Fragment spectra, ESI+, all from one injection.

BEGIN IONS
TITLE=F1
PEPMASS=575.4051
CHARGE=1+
55.055 10 C4H7+
57.070 30 C4H9+
67.054 36 C5H7+
69.070 21 C5H9+
71.086 26 C5H11+
79.054 9 C6H7+
81.070 54 C6H9+
83.086 22 C6H11+
85.101 15 C6H13+
91.054 6 C7H7+
93.070 14 C7H9+
95.086 47 C7H11+
97.101 13 C7H13+
102.091 12 C5H12NO+
107.085 9 C8H11+
109.101 23 C8H13+
119.086 7 C9H11+
121.101 10 C9H13+
123.117 26 C9H15+
135.117 6 C10H15+
147.117 7 C11H15+
263.237 7 C18H31O+
276.268 10 C19H34N+
297.160 10 C18H21N2O2+
345.181 9 C19H25N2O4+
351.157 6
359.196 13 C20H27N2O4+
362.305 39 C23H40NO2+
381.168 7
410.342 8 C28H44NO+
491.362 9 C32H47N2O2+
509.374 14 C32H49N2O3+
539.385 100 C33H51N2O4+
540.387 18
557.395 25 C33H53N2O5+
575.411 6 precursor
END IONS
Best ion formula, uncertain: C33H55N2O6+. (p = 0.61). RT 435 s.

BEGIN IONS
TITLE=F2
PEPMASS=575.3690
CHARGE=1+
57.070 5 C4H9+
67.054 15 C5H7+
69.070 5 C5H9+
79.054 11 C6H7+
81.070 19 C6H9+
91.054 5 C7H7+
93.070 17 C7H9+
95.086 19 C7H11+
105.070 5 C8H9+
107.086 12 C8H11+
109.101 9 C8H13+
119.086 6 C9H11+
121.101 15 C9H13+
133.101 7 C10H13+
135.117 12 C10H15+
147.080 13 C10H11O+
149.132 7 C11H17+
161.060 11 C10H9O2+
164.034 5 C8H6NO3+
176.071 10 C10H10NO2+
178.086 5 C10H12NO2+
179.070 5 C10H11O3+
189.091 17 C12H13O2+
204.102 6 C12H14NO2+
205.090 6
207.102 10 C12H15O3+
208.097 100 C11H14NO3+
209.100 5
220.097 6 C12H14NO3+
224.092 31 C11H14NO4+
234.113 9 C13H16NO3+
248.092 16 C13H14NO4+
261.222 22 C18H29O+
262.108 11 C14H16NO4+
280.118 8 C14H18NO5+
540.333 12 C32H46NO6+
END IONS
The ion is C32H51N2O7+. Another ion of the same compound would help confirm this. (p = 0.90). RT 465 s.

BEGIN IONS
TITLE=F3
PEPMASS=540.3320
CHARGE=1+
67.054 53 C5H7+
79.054 38 C6H7+
81.070 63 C6H9+
89.060 16
91.054 24 C7H7+
93.070 78 C7H9+
95.086 58 C7H11+
105.070 26 C8H9+
107.086 54 C8H11+
109.101 30 C8H13+
119.086 23 C9H11+
121.101 60 C9H13+
131.086 28 C10H11+
133.065 20 C9H9O+
133.101 23 C10H13+
135.117 55 C10H15+
145.101 23 C11H13+
147.117 20 C11H15+
149.133 31 C11H17+
159.117 18 C12H15+
161.060 78 C10H9O2+
161.132 15 C12H17+
173.132 21 C13H17+
178.086 20 C10H12NO2+
179.071 18 C10H11O3+
189.091 23 C12H13O2+
202.086 16 C12H12NO2+
203.094 15 C12H13NO2+•
208.097 54 C11H14NO3+
220.097 16 C12H14NO3+
231.089 17 C13H13NO3+•
243.211 18 C18H27+
248.092 35 C13H14NO4+
249.099 15 C13H15NO4+•
261.221 100 C18H29O+
262.108 25 C14H16NO4+
END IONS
The ion is C32H46NO6+. Another ion of the same compound would help confirm this. (p = 0.96). RT 476 s.

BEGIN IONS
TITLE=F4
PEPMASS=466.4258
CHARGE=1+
55.054 1
57.070 6 C4H9+
62.060 14 C2H8NO+
67.054 4 C5H7+
69.070 3 C5H9+
71.086 3 C5H11+
81.070 5 C6H9+
83.086 4 C6H11+
84.081 4 C5H10N+
85.065 6 C5H9O+
85.101 2
89.060 3
95.086 4 C7H11+
97.101 2
102.091 16 C5H12NO+
109.101 7 C8H13+
123.117 5 C9H15+
128.107 1
133.086 2
138.091 2
173.118 2
184.169 1
309.279 36 C20H37O2+
310.283 4
326.305 10 C20H40NO2+
327.308 1
366.337 65 C23H44NO2+
367.340 10
406.295 2
407.295 1
410.363 1
425.309 2
466.426 100 precursor
END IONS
Ion C29H56NO3+, likely [M+H]+ of C29H55NO3; structure open. (p = 0.92). RT 446 s.
Chance of each structure for C29H55NO3 [M+H]+: CCCCCCCCC=CCCCCCCCC(=O)OCCN1C(C)(C)CC(O)CC1(C)C (in silico) (0.18); something else (0.82)

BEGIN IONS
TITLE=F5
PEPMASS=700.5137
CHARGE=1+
60.045 9 C2H6NO+
88.076 11 C4H10NO+
97.065 8 C6H9O+
109.065 20 C7H9O+
111.044 11 C6H7O2+
113.060 9 C6H9O2+
123.080 11 C8H11O+
135.080 9 C9H11O+
147.081 12 C10H11O+
151.075 31 C9H11O2+
157.101 22 C12H13+
173.096 32 C12H13O+
183.117 9 C14H15+
184.074 7
201.128 15 C14H17O+
211.148 8 C16H19+
215.144 9 C15H19O+
221.133 10 C17H17+
225.128 17 C16H17O+
227.143 35 C16H19O+
239.143 17 C17H19O+
243.138 36 C16H19O2+
245.154 8 C16H21O2+
279.174 27 C20H23O+
281.153 11 C19H21O2+
282.279 7 C18H36NO+
296.176 7
297.185 27 C20H25O2+
306.279 7 C20H36NO+
307.283 8
308.295 20 C20H38NO+
321.185 18 C22H25O2+
339.195 100 C22H27O3+
340.199 14
344.315 9 C20H42NO3+
438.358 10 C26H48NO4+
END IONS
Formula only (level 4): C42H69NO7, [M+H]+. RT 471 s.

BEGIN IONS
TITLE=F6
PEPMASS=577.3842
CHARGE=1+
67.054 17 C5H7+
69.070 7 C5H9+
79.054 4 C6H7+
81.070 22 C6H9+
83.086 6 C6H11+
93.070 6 C7H9+
95.086 21 C7H11+
107.086 4
109.101 11 C8H13+
119.086 8 C9H11+
121.101 5 C9H13+
123.117 8 C9H15+
133.101 4
135.117 4 C10H15+
147.080 13 C10H11O+
161.060 8 C10H9O2+
176.071 9 C10H10NO2+
178.086 4 C10H12NO2+
179.070 6 C10H11O3+
189.091 19 C12H13O2+
202.086 4
203.094 5
204.102 8 C12H14NO2+
205.089 7
207.102 10 C12H15O3+
208.097 100 C11H14NO3+
209.100 6
220.097 5 C12H14NO3+
224.092 28 C11H14NO4+
234.112 9 C13H16NO3+
248.092 24 C13H14NO4+
249.099 8
262.108 10 C14H16NO4+
263.237 12 C18H31O+
280.118 8 C14H18NO5+
542.348 19 C32H48NO6+
END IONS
Ion C32H53N2O7+, likely [M+NH4]+ of C32H49NO7; structure open. (p = 0.91). RT 488 s.

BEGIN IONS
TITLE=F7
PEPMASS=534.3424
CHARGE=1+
55.055 6 C4H7+
67.054 11 C5H7+
69.070 12 C5H9+
81.070 15 C6H9+
83.086 12 C6H11+
93.070 6 C7H9+
95.086 14 C7H11+
97.101 8 C7H13+
107.086 5 C8H11+
109.101 6 C8H13+
119.086 5 C9H11+
121.101 13 C9H13+
123.117 5 C9H15+
133.065 5 C9H9O+
135.117 9 C10H15+
147.080 18 C10H11O+
148.039 7 C8H6NO2+
161.060 15 C10H9O2+
161.096 5 C11H13O+
164.034 6 C8H6NO3+
176.071 14 C10H10NO2+
178.086 6 C10H12NO2+
189.091 20 C12H13O2+
204.102 9 C12H14NO2+
205.089 9
207.102 9 C12H15O3+
208.097 100 C11H14NO3+
209.100 5
220.097 6 C12H14NO3+
224.092 23 C11H14NO4+
234.112 8 C13H16NO3+
237.221 8 C16H29O+
248.092 15 C13H14NO4+
249.099 6
262.107 6 C14H16NO4+
280.118 8 C14H18NO5+
END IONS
Ion C30H48NO7+, likely [M+H]+ of C30H47NO7; structure open. (p = 0.77). RT 477 s.

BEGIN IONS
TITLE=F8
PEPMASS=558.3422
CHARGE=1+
67.054 26 C5H7+
69.070 11 C5H9+
79.054 17 C6H7+
81.070 35 C6H9+
83.086 9 C6H11+
91.054 9 C7H7+
93.070 33 C7H9+
95.086 31 C7H11+
105.070 11 C8H9+
107.086 23 C8H11+
109.101 16 C8H13+
119.086 12 C9H11+
121.101 31 C9H13+
131.086 10 C10H11+
133.065 14 C9H9O+
133.101 10 C10H13+
135.117 26 C10H15+
145.101 8 C11H13+
147.080 15 C10H11O+
147.117 9 C11H15+
148.039 8 C8H6NO2+
149.133 14 C11H17+
161.060 41 C10H9O2+
173.133 8 C13H17+
176.071 16 C10H10NO2+
178.086 10 C10H12NO2+
179.070 11 C10H11O3+
189.091 19 C12H13O2+
202.086 10 C12H12NO2+
208.097 100 C11H14NO3+
224.092 18 C11H14NO4+
234.112 11 C13H16NO3+
248.092 16 C13H14NO4+
261.221 50 C18H29O+
262.107 12 C14H16NO4+
280.118 10 C14H18NO5+
END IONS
The ion is C32H48NO7+. (p = 0.98). RT 474 s.

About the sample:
Source: Alternaria
MS platform: Q Exactive
This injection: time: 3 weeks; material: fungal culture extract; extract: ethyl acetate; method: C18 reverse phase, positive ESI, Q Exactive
Title: Chemical and Genetic Fungal Diversity
